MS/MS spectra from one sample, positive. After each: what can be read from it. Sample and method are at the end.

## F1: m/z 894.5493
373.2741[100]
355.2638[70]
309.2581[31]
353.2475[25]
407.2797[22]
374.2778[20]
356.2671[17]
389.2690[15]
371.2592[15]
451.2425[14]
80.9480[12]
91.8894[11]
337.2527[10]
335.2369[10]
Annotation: Unassigned. It comes off at 4.1 min.

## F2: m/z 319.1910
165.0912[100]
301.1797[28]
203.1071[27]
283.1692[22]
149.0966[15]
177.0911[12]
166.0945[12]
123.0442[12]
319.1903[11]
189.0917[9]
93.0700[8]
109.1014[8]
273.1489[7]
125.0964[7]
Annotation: Ion formula C19H27O4+; adduct and structure open. It comes off at 4.3 min.
Peaks: 93.0700 C7H9+; 109.1014 C8H13+; 123.0442 C7H7O2+; 125.0964 C8H13O+; 149.0966 C10H13O+; 165.0912 C10H13O2+; 177.0911 C11H13O2+; 189.0917 C12H13O2+; 203.1071 C13H15O2+; 273.1489 C17H21O3+ (loss of C2H6O); 283.1692 C19H23O2+ (loss of 2 H2O); 301.1797 C19H25O3+ (loss of H2O); 319.1903 C19H27O4+ (precursor)

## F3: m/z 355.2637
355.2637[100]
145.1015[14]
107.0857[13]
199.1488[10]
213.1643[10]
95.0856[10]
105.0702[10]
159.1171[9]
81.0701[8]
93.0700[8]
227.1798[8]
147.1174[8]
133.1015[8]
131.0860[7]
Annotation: Ion formula C24H35O2+; adduct and structure open. Class: Steroids and steroid derivatives. May be an in-source fragment. It comes off at 3.8 min.
Peaks: 81.0701 C6H9+; 93.0700 C7H9+; 95.0856 C7H11+; 105.0702 C8H9+; 107.0857 C8H11+; 131.0860 C10H11+; 133.1015 C10H13+; 145.1015 C11H13+; 147.1174 C11H15+; 159.1171 C12H15+; 199.1488 C15H19+; 213.1643 C16H21+; 227.1798 C17H23+; 355.2637 C24H35O2+ (precursor)

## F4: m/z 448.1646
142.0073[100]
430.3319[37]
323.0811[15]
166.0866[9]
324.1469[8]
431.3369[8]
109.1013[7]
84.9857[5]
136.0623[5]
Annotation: Unassigned. It comes off at 3.5 min.

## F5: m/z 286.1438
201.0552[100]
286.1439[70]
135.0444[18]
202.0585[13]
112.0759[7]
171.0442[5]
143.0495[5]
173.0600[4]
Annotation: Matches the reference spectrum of Piperine. Formula C17H19NO3, ion [M+H]+, structure O=C(C=CC=Cc1ccc2c(c1)OCO2)N1CCCCC1. Class: Alkaloids and derivatives. It comes off at 4.6 min.
Peaks: 112.0759 C6H10NO+ (*C(=O)N1CCCCC1); 135.0444 C8H7O2+; 143.0495 C10H7O+; 171.0442 C11H7O2+; 173.0600 C11H9O2+ (*C=CC=Cc1ccc2c(c1)OCO2); 201.0552 C12H9O3+ (*C(=O)C=CC=Cc1ccc2c(c1)OCO2); 286.1439 C17H20NO3+ (precursor)

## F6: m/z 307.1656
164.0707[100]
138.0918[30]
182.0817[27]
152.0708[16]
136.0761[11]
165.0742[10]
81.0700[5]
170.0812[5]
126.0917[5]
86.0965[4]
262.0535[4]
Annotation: Ion formula C16H23N2O4+; adduct and structure open. It comes off at 2.8 min.
Peaks: 81.0700 C6H9+; 86.0965 C5H12N+; 126.0917 C7H12NO+; 136.0761 C8H10NO+; 138.0918 C8H12NO+; 152.0708 C8H10NO2+; 164.0707 C9H10NO2+; 170.0812 C8H12NO3+; 182.0817 C9H12NO3+

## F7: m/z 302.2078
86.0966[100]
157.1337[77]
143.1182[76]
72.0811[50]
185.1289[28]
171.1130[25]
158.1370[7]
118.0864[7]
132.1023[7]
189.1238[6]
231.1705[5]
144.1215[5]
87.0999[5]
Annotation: C14H28N3O4+; most likely C14H27N3O4 as [M+H]+. No structure assigned. It comes off at 2.1 min.
Peaks: 72.0811 C4H10N+; 86.0966 C5H12N+; 118.0864 C5H12NO2+; 132.1023 C6H14NO2+; 143.1182 C7H15N2O+; 157.1337 C8H17N2O+; 171.1130 C8H15N2O2+; 185.1289 C9H17N2O2+; 189.1238 C8H17N2O3+; 231.1705 C11H23N2O3+ (loss of C3H5NO)

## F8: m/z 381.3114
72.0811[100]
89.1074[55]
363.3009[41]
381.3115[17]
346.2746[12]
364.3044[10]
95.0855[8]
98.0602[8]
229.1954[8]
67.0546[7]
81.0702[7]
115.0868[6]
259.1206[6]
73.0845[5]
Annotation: C22H41N2O3+; most likely C22H40N2O3 as [M+H]+. No structure assigned. It comes off at 3.6 min.
Peaks: 67.0546 C5H7+; 72.0811 C4H10N+; 81.0702 C6H9+; 89.1074 C4H13N2+; 95.0855 C7H11+; 98.0602 C5H8NO+; 115.0868 C5H11N2O+; 346.2746 C22H36NO2+ (loss of H2O + NH3); 363.3009 C22H39N2O2+ (loss of H2O); 381.3115 C22H41N2O3+ (precursor)
Candidates for C22H40N2O3 [M+H]+, with the chance of each: CCCCCC(O)C=CC1CCC(=O)C1CCCCC(=O)NCCCCN (in silico) 11%; none of these 89%

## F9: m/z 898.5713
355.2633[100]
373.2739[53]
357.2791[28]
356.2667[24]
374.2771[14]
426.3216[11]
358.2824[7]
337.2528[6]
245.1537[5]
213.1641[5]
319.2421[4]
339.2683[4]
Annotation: No annotation. It comes off at 4.3 min.

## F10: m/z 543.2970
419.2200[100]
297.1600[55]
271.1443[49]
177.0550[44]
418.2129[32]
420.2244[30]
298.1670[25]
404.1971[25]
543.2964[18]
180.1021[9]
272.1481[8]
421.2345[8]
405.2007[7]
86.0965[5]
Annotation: Unknown. It comes off at 3.5 min.

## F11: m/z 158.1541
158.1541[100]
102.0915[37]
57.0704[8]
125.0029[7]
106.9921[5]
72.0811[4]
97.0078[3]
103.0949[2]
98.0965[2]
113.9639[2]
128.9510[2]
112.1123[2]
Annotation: Ion formula C9H20NO+; adduct and structure open. It comes off at 4.1 min.
Peaks: 57.0704 C4H9+; 72.0811 C4H10N+ (loss of C5H10O); 98.0965 C6H12N+ (loss of C3H8O); 102.0915 C5H12NO+ (loss of C4H8); 112.1123 C7H14N+ (loss of C2H6O); 158.1541 C9H20NO+ (precursor)

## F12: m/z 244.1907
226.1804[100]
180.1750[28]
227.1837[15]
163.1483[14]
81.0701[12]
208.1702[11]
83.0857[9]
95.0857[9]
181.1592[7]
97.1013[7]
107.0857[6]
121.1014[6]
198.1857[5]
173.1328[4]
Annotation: C13H26NO3+; most likely C13H25NO3 as [M+H]+. No structure assigned. Class: Fatty Acyls. It comes off at 3.8 min.
Peaks: 81.0701 C6H9+; 83.0857 C6H11+; 95.0857 C7H11+; 97.1013 C7H13+; 107.0857 C8H11+; 121.1014 C9H13+; 163.1483 C12H19+ (loss of CH7NO3); 173.1328 C13H17+ (loss of H9NO3); 180.1750 C12H22N+ (loss of CH2O2 + H2O); 181.1592 C12H21O+ (loss of CH5NO2); 198.1857 C12H24NO+ (loss of CH2O2); 208.1702 C13H22NO+ (loss of 2 H2O); 226.1804 C13H24NO2+ (loss of H2O)
Candidates for C13H25NO3 [M+H]+, with the chance of each: 13-amino-13-oxotridecanoic acid, NC(=O)CCCCCCCCCCCC(=O)O (in silico) 21%; none of these 79%

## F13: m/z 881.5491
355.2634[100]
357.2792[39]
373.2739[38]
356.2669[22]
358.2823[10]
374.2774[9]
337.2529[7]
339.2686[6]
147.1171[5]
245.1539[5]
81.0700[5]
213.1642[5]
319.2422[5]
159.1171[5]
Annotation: Unassigned. It comes off at 4.3 min.

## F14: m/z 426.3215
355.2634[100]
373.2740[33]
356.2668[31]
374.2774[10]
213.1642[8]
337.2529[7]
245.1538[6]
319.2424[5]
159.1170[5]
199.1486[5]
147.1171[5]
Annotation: Neutral formula C24H40O5 ([M+NH4]+); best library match cholic acid, SMILES C12C(O)CC3CC(O)CCC3(C)C1CC(O)C1(C)C(C(C)CCC(=O)O)CCC21. Belongs to Steroids and steroid derivatives. It comes off at 4.5 min.
Peaks: 147.1171 C11H15+; 159.1170 C12H15+; 199.1486 C15H19+; 213.1642 C16H21+; 337.2529 C24H33O+ (loss of H11NO4); 355.2634 C24H35O2+ (loss of H9NO3); 373.2740 C24H37O3+ (loss of 2 H2O + NH3)

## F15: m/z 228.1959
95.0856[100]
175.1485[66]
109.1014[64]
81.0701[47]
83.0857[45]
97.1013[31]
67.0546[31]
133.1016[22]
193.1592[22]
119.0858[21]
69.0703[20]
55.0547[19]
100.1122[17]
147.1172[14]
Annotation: Ion formula C13H26NO2+; adduct and structure open. Class: Fatty Acyls. It comes off at 4.1 min.
Peaks: 55.0547 C4H7+; 67.0546 C5H7+; 69.0703 C5H9+; 81.0701 C6H9+; 83.0857 C6H11+; 95.0856 C7H11+; 97.1013 C7H13+; 100.1122 C6H14N+; 109.1014 C8H13+; 119.0858 C9H11+; 133.1016 C10H13+ (loss of C3H13NO2); 147.1172 C11H15+ (loss of C2H11NO2); 175.1485 C13H19+ (loss of 2 H2O + NH3); 193.1592 C13H21O+ (loss of H2O + NH3)

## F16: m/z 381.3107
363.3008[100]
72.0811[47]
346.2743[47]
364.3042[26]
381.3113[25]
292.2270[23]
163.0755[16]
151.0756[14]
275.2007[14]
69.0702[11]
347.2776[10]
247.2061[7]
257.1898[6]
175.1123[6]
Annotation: C22H41N2O3+; most likely C22H40N2O3 as [M+H]+. No structure assigned. It comes off at 4.1 min.
Peaks: 69.0702 C5H9+; 72.0811 C4H10N+; 151.0756 C9H11O2+; 163.0755 C10H11O2+; 175.1123 C12H15O+; 247.2061 C17H27O+; 292.2270 C18H30NO2+ (loss of C4H11NO); 346.2743 C22H36NO2+ (loss of H2O + NH3); 363.3008 C22H39N2O2+ (loss of H2O); 381.3113 C22H41N2O3+ (precursor)

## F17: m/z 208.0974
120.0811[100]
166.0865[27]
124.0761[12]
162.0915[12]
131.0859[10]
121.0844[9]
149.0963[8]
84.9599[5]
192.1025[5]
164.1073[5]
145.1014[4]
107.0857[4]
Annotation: Formula C11H13NO3, ion [M+H]+. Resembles N-acetylphenylalanine (c1ccccc1CC(NC(C)=O)C(=O)O) but not peak for peak; possibly an isomer. Class: Carboxylic acids and derivatives. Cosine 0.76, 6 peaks. It comes off at 2.6 min.
Peaks: 120.0811 C8H10N+ (loss of C3H4O3); 162.0915 C10H12NO+ (loss of CH2O2); 166.0865 C9H12NO2+ (loss of C2H2O)

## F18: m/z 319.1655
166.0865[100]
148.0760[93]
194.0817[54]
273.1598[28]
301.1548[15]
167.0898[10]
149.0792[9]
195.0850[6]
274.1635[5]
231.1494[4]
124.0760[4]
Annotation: Ion formula C17H23N2O4+; adduct and structure open. It comes off at 3.2 min.
Peaks: 124.0760 C7H10NO+; 148.0760 C9H10NO+; 166.0865 C9H12NO2+; 194.0817 C10H12NO3+; 231.1494 C14H19N2O+ (loss of C3H4O3); 273.1598 C16H21N2O2+ (loss of CH2O2); 301.1548 C17H21N2O3+ (loss of H2O)

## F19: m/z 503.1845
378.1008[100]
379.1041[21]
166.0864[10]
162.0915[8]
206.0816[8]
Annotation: Not annotated. It comes off at 3.6 min.

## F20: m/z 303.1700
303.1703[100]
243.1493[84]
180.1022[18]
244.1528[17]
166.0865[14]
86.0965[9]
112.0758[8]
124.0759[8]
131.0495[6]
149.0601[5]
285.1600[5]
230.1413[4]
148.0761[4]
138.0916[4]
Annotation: Ion formula C17H23N2O3+; adduct and structure open. Class: Tetrapyrroles and derivatives. May be an in-source fragment. It comes off at 4.0 min.
Peaks: 86.0965 C5H12N+; 112.0758 C6H10NO+; 124.0759 C7H10NO+; 131.0495 C9H7O+; 138.0916 C8H12NO+; 148.0761 C9H10NO+; 149.0601 C9H9O2+; 166.0865 C9H12NO2+; 180.1022 C10H14NO2+; 243.1493 C15H19N2O+ (loss of C2H4O2); 285.1600 C17H21N2O2+ (loss of H2O); 303.1703 C17H23N2O3+ (precursor)

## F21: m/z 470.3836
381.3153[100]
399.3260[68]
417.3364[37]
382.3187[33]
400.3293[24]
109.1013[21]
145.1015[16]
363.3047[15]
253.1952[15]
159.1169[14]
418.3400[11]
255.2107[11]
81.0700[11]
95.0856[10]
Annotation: C27H52NO5+; most likely C27H48O5 as [M+NH4]+. No structure assigned. Class: Steroids and steroid derivatives. It comes off at 4.3 min.
Peaks: 81.0700 C6H9+; 95.0856 C7H11+; 109.1013 C8H13+; 145.1015 C11H13+; 159.1169 C12H15+; 253.1952 C19H25+; 255.2107 C19H27+; 381.3153 C27H41O+ (loss of H11NO4); 399.3260 C27H43O2+ (loss of H9NO3); 417.3364 C27H45O3+ (loss of 2 H2O + NH3)
Candidates for C27H48O5 [M+NH4]+, with the chance of each: 5beta-Bufol, CC(CCCC(C)(O)CO)C1CCC2C3C(O)CC4CC(O)CCC4(C)C3CC(O)C12C 14%; 5b-Cholestane-3a,7a,12a,24,25-pentol, CC(CCC(O)C(C)(C)O)C1CCC2C3C(O)CC4CC(O)CCC4(C)C3CC(O)C12C 8%; 5b-Cholestane-3a,7a,12a,23R,25-pentol, CC(CC(O)CC(C)(C)O)C1CCC2C3C(O)CC4CC(O)CCC4(C)C3CC(O)C12C 5%; 5beta-cholestane-3alpha,7alpha,12alpha,24,26-pentol, CC(CO)C(O)CCC(C)C1CCC2C3C(O)CC4CC(O)CCC4(C)C3CC(O)C12C 4%; none of these 69%

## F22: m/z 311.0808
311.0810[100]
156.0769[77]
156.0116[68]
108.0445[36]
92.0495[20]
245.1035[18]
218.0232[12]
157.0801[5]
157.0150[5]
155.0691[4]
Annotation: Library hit: Sulfadimethoxine; C12H14N4O4S; [M+H]+; c1(N)ccc(S(=O)(=O)Nc2cc(OC)nc(OC)n2)cc1. Ambiguous: Sulfadoxine (COc1ncnc(NS(=O)(=O)c2ccc(N)cc2)c1OC) fits too. (Benzene and substituted derivatives). It comes off at 3.4 min.
Peaks: 92.0495 C6H6N+; 108.0445 C6H6NO+; 156.0116 C6H6NO2S+; 156.0769 C6H10N3O2+; 218.0232 C6H8N3O4S+ (loss of C6H7N); 245.1035 C12H13N4O2+ (loss of H2O2S); 311.0810 C12H15N4O4S+ (precursor)

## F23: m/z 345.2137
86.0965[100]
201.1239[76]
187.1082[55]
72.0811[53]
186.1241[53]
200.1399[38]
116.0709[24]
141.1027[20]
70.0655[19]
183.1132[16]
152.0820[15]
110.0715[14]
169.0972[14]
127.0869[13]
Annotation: C15H29N4O5+; most likely C15H28N4O5 as [M+H]+. No structure assigned. It comes off at 2.1 min.
Peaks: 70.0655 C4H8N+; 72.0811 C4H10N+; 86.0965 C5H12N+; 110.0715 C5H8N3+; 116.0709 C5H10NO2+; 127.0869 C6H11N2O+; 141.1027 C7H13N2O+; 152.0820 C7H10N3O+; 169.0972 C8H13N2O2+; 183.1132 C9H15N2O2+; 186.1241 C8H16N3O2+; 187.1082 C8H15N2O3+; 200.1399 C9H18N3O2+; 201.1239 C9H17N2O3+

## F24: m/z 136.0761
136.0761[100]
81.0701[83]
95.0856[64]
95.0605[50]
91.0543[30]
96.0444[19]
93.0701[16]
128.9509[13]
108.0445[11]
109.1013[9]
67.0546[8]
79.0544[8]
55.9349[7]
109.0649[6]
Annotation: Ion formula C8H10NO+; adduct and structure open. It comes off at 2.7 min.
Peaks: 67.0546 C5H7+ (loss of C3H3NO); 79.0544 C6H7+ (loss of C2H3NO); 81.0701 C6H9+ (loss of C2HNO); 91.0543 C7H7+ (loss of CH3NO); 93.0701 C7H9+ (loss of HNCO); 96.0444 C5H6NO+ (loss of C3H4); 108.0445 C6H6NO+ (loss of C2H4); 109.0649 C7H9O+ (loss of HCN); 136.0761 C8H10NO+ (precursor)

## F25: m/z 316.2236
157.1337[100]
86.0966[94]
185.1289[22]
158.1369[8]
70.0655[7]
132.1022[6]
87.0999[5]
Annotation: C15H30N3O4+; most likely C15H29N3O4 as [M+H]+. No structure assigned. It comes off at 2.5 min.
Peaks: 70.0655 C4H8N+; 86.0966 C5H12N+; 132.1022 C6H14NO2+; 157.1337 C8H17N2O+; 185.1289 C9H17N2O2+
Candidates for C15H29N3O4 [M+H]+, with the chance of each: Ala-Ile-Ile, CCC(C)C(NC(=O)C(NC(=O)C(C)N)C(C)CC)C(=O)O 8%; Ala-Ile-Leu, CCC(C)C(NC(=O)C(C)N)C(=O)NC(CC(C)C)C(=O)O 6%; Ala-Leu-Ile, CCC(C)C(NC(=O)C(CC(C)C)NC(=O)C(C)N)C(=O)O 5%; Ala-Leu-Leu, CC(C)CC(NC(=O)C(CC(C)C)NC(=O)C(C)N)C(=O)O 3%; none of these 78%

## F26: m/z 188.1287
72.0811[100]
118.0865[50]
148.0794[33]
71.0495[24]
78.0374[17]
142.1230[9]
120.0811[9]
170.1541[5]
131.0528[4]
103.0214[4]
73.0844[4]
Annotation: C9H18NO3+; most likely C9H17NO3 as [M+H]+. No structure assigned. Class: Carboxylic acids and derivatives. It comes off at 2.6 min.
Peaks: 71.0495 C4H7O+; 72.0811 C4H10N+; 118.0865 C5H12NO2+ (loss of C4H6O); 120.0811 C8H10N+ (loss of CH8O3); 142.1230 C8H16NO+ (loss of CH2O2)
Candidates for C9H17NO3 [M+H]+, with the chance of each: 2-(butanoylamino)pentanoic acid, CCCC(=O)NC(CCC)C(=O)O 6%; 3-methyl-2-(2-methylpropanoylamino)butanoic acid, CC(C)C(=O)NC(C(=O)O)C(C)C 6%; Val-C4:0, CCCC(=O)NC(C(=O)O)C(C)C (in silico) 4%; none of these 84%

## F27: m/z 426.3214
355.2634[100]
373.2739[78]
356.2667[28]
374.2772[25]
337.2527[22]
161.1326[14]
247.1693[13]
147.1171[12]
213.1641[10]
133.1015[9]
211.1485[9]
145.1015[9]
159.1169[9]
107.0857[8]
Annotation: Putatively cholic acid (C24H40O5, [M+NH4]+): C12CCC(C(C)CCC(=O)O)C1(C)C(O)CC1C2C(O)CC2CC(O)CCC21C. Compound class: Lipids and lipid-like molecules > Steroids and steroid derivatives. It comes off at 4.0 min.
Peaks: 107.0857 C8H11+; 133.1015 C10H13+; 145.1015 C11H13+; 147.1171 C11H15+; 159.1169 C12H15+; 161.1326 C12H17+; 213.1641 C16H21+; 337.2527 C24H33O+ (loss of H11NO4); 355.2634 C24H35O2+ (loss of H9NO3); 373.2739 C24H37O3+ (loss of 2 H2O + NH3)

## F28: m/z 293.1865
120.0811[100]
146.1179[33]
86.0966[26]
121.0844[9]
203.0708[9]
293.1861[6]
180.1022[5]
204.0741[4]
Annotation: C16H25N2O3+; most likely C16H24N2O3 as [M+H]+. No structure assigned. Class: Carboxylic acids and derivatives. It comes off at 3.0 min.
Peaks: 86.0966 C5H12N+; 120.0811 C8H10N+; 146.1179 C7H16NO2+; 180.1022 C10H14NO2+; 293.1861 C16H25N2O3+ (precursor)
Candidates for C16H24N2O3 [M+H]+, with the chance of each: COC(=O)C(CC(C)C)NC(=O)C(N)Cc1ccccc1 46%; COC(=O)C(Cc1ccccc1)NC(=O)C(N)CC(C)C 7%; CCC(C)C(NC(=O)C(N)Cc1ccccc1)C(=O)OC (in silico) 3%; none of these 44%

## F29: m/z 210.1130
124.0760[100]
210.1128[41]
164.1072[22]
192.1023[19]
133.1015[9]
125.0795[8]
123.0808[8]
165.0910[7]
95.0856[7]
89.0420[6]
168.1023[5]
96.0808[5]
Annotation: Ion formula C11H16NO3+; adduct and structure open. It comes off at 2.9 min.
Peaks: 95.0856 C7H11+; 96.0808 C6H10N+; 123.0808 C8H11O+ (loss of C3H5NO2); 124.0760 C7H10NO+ (loss of C4H6O2); 133.1015 C10H13+ (loss of CH3NO3); 164.1072 C10H14NO+ (loss of CH2O2); 165.0910 C10H13O2+ (loss of CH3NO); 168.1023 C9H14NO2+ (loss of C2H2O); 192.1023 C11H14NO2+ (loss of H2O); 210.1128 C11H16NO3+ (precursor)

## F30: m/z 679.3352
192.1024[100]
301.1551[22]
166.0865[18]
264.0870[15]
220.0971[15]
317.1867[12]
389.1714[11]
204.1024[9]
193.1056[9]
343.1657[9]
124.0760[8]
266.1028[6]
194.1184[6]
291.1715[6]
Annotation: No confident match or formula. It comes off at 3.8 min.

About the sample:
Organism or sample type: Homo sapiens
MS platform: Q Exactive
Preparation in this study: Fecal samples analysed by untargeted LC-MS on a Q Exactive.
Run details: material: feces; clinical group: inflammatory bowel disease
Project: IBD Stool Samples Metabolomics
